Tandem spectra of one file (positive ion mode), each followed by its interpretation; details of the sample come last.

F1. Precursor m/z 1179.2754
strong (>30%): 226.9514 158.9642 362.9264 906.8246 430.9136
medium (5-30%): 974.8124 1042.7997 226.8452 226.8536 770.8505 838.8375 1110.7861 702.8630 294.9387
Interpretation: No confident match or formula. Energy setting: 30.

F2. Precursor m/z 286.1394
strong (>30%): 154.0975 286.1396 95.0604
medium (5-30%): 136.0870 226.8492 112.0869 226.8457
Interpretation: Likely formula C12H19N3O5 ([M+H]+, ion C12H20N3O5+). Class: Organooxygen compounds. (p = 0.97). Energy setting: 30.
Peak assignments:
- 286.1396: C12H20N3O5+ precursor
- 154.0975: C7H12N3O+
- 136.0870: C7H10N3+
- 112.0869: C5H10N3+
- 95.0604: C5H7N2+
Structure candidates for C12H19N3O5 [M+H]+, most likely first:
- CC(=O)NCCc1cn(C2OC(CO)C(O)C2O)cn1 (in silico) 0.20
- none of these 0.80

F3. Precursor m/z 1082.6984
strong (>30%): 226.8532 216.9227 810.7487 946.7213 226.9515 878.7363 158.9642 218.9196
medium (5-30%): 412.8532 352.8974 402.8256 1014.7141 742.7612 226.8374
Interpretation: Unassigned. Energy setting: 30.

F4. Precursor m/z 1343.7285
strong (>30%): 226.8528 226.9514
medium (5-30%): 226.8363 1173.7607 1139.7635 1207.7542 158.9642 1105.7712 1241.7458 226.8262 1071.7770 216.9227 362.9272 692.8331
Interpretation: Unassigned. Energy setting: 30.

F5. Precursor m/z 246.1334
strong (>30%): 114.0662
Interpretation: Not annotated. Energy setting: 30.

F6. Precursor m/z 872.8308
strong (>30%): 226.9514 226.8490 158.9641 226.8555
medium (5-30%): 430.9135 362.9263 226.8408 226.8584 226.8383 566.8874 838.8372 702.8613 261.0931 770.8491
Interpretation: Unknown. Energy setting: 30.

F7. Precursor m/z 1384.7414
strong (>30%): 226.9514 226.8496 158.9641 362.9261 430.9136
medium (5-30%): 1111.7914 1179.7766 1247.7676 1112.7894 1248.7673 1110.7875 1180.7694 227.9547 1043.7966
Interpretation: Unassigned. Energy setting: 30.

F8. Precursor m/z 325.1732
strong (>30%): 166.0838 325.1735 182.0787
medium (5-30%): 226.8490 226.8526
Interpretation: No annotation. Energy setting: 30.

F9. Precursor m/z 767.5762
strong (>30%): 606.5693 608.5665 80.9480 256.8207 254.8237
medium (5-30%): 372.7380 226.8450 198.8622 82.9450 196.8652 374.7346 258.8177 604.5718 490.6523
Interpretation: Unassigned. Energy setting: 30.

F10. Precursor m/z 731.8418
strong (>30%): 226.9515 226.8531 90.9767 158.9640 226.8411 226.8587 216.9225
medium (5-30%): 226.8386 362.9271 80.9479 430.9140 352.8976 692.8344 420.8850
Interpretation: Not annotated. Energy setting: 30.

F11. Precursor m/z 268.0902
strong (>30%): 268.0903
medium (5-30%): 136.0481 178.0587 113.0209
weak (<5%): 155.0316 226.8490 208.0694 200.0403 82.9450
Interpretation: Likely formula C9H15N3O5 ([M+Na]+, ion C9H15N3NaO5+). (p = 0.96). Energy setting: 30.
Peak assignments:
- 268.0903: C9H15N3NaO5+ precursor
- 208.0694: C7H11N3NaO3+
- 178.0587: C6H9N3NaO2+
- 155.0316: C5H8NaO4+
- 136.0481: C4H7N3NaO+
- 113.0209: C3H6NaO3+
Structure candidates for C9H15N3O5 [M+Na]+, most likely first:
- NC1=NC(=O)N(C2OC(CO)C(O)C2O)CC1 0.34
- OCC1OC(N2C=CC(NO)=NC2)C(O)C1O 0.05
- none of these 0.61

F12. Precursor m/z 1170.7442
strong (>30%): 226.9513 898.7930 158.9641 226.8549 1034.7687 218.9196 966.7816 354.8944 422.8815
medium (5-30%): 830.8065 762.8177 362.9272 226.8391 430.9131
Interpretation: Not annotated. Energy setting: 30.

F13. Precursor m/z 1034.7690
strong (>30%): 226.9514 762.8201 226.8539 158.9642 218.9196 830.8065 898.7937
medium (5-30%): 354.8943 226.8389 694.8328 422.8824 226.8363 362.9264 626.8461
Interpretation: No confident match or formula. Energy setting: 30.

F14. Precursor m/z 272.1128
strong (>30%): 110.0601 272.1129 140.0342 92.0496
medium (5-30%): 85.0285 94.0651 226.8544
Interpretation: Likely formula C12H17NO6 ([M+H]+, ion C12H18NO6+). (p = 0.94). Energy setting: 30.
Peak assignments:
- 272.1129: C12H18NO6+ precursor
- 140.0342: C6H6NO3+
- 110.0601: C6H8NO+
- 94.0651: C6H8N+
- 92.0496: C6H6N+
- 85.0285: C4H5O2+

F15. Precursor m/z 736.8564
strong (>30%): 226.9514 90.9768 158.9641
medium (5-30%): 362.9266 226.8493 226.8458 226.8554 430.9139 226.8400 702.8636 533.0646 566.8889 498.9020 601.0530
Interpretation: Unassigned. Energy setting: 30.

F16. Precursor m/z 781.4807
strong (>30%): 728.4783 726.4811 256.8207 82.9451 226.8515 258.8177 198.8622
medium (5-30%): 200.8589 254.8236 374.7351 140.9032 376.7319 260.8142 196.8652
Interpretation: Not annotated. Energy setting: 30.

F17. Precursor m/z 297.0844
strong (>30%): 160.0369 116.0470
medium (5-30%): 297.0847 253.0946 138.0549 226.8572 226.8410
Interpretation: Composition C14H14N2NaO4+; not identified further. Class: Pyridines and derivatives. (p = 0.99). Energy setting: 30.
Peak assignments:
- 297.0847: C14H14N2NaO4+ precursor
- 253.0946: C13H14N2NaO2+
- 160.0369: C7H7NNaO2+
- 138.0549: C7H8NO2+
- 116.0470: C6H7NNa+

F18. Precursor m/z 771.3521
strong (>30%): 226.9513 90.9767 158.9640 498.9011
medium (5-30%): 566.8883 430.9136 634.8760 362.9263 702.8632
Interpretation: No annotation. Energy setting: 30.

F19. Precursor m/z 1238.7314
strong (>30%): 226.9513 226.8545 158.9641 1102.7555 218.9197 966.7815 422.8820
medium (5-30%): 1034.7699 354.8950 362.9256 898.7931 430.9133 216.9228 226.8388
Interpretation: Unknown. Energy setting: 30.

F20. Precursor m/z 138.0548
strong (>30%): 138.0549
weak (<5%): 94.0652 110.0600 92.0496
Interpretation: Composition C7H8NO2+; not identified further. Class: Pyridines and derivatives. (p = 1.00). Energy setting: 30.
Peak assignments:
- 138.0549: C7H8NO2+ precursor
- 110.0600: C6H8NO+
- 94.0652: C6H8N+
- 92.0496: C6H6N+

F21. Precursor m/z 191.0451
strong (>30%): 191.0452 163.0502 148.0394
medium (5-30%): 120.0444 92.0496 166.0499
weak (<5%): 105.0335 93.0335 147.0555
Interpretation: Composition C9H7N2O3+; not identified further. (p = 1.00). Energy setting: 30.
Peak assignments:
- 191.0452: C9H7N2O3+ precursor
- 163.0502: C8H7N2O2+
- 148.0394: C8H6NO2+
- 147.0555: C8H7N2O+
- 120.0444: C7H6NO+
- 105.0335: C7H5O+
- 93.0335: C6H5O+
- 92.0496: C6H6N+

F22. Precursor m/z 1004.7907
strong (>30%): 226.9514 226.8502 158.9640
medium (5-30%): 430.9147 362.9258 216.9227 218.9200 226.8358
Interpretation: Not annotated. Energy setting: 30.

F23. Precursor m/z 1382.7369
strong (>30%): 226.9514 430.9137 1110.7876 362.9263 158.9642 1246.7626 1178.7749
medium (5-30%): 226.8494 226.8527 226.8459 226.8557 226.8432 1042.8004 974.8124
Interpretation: Unknown. Energy setting: 30.

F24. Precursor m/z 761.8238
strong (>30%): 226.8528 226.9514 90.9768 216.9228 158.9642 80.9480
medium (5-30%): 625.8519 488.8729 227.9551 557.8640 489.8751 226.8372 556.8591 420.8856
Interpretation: Not annotated. Energy setting: 30.

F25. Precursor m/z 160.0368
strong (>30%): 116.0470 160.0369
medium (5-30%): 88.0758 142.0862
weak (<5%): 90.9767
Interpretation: Likely formula C7H7NO2 ([M+Na]+, ion C7H7NNaO2+). (p = 0.96). Energy setting: 30.
Peak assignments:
- 160.0369: C7H7NNaO2+ precursor
- 116.0470: C6H7NNa+
Structure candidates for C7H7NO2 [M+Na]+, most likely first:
- 2-Pyridylacetic acid, O=C(O)Cc1ccccn1 0.12
- 6-methylpyridine-2-carboxylic acid, Cc1cccc(C(=O)O)n1 0.06
- none of these 0.82

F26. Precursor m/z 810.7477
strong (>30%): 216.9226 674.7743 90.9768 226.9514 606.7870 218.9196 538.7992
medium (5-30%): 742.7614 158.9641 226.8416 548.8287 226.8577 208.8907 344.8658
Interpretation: Unassigned. Energy setting: 30.

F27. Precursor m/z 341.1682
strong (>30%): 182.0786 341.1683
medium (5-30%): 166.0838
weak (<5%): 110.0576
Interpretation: Composition C14H26N2NaO6+; not identified further. Class: Carboxylic acids and derivatives. (p = 0.95). Energy setting: 30.
Peak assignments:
- 341.1683: C14H26N2NaO6+ precursor
- 182.0786: C7H13NNaO3+
- 166.0838: C7H13NNaO2+
- 110.0576: C4H9NNaO+

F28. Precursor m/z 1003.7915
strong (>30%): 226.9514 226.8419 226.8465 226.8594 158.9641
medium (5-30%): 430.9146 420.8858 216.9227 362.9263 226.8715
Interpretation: Unassigned. Energy setting: 30.

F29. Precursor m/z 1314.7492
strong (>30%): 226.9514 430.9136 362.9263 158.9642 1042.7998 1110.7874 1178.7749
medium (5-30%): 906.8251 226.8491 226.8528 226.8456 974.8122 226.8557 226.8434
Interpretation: Unknown. Energy setting: 30.

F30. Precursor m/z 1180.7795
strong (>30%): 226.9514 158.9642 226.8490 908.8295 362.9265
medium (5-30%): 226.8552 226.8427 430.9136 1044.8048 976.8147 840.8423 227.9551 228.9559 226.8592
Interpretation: Unassigned. Energy setting: 30.

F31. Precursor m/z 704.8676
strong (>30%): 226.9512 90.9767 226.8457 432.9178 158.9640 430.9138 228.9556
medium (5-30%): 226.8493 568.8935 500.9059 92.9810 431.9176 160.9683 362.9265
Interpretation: Unknown. Energy setting: 30.

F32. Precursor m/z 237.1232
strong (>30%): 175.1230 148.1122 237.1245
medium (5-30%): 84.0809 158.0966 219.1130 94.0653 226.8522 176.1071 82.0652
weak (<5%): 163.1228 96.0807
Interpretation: Composition C12H17N2O3+; not identified further. (p = 1.00). Energy setting: 30.
Peak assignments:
- 237.1245: C12H17N2O3+ precursor
- 219.1130: C12H15N2O2+
- 176.1071: C11H14NO+
- 175.1230: C11H15N2+
- 163.1228: C10H15N2+
- 158.0966: C11H12N+
- 148.1122: C10H14N+
- 96.0807: C6H10N+
- 94.0653: C6H8N+
- 84.0809: C5H10N+
- 82.0652: C5H8N+
Structure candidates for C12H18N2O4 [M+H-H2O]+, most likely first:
- pyrraline, NC(CCCCn1c(C=O)ccc1CO)C(=O)O 0.25
- none of these 0.75

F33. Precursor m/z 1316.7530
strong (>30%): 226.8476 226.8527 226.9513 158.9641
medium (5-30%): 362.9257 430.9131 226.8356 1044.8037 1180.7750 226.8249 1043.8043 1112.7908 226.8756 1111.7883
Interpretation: No annotation. Energy setting: 30.
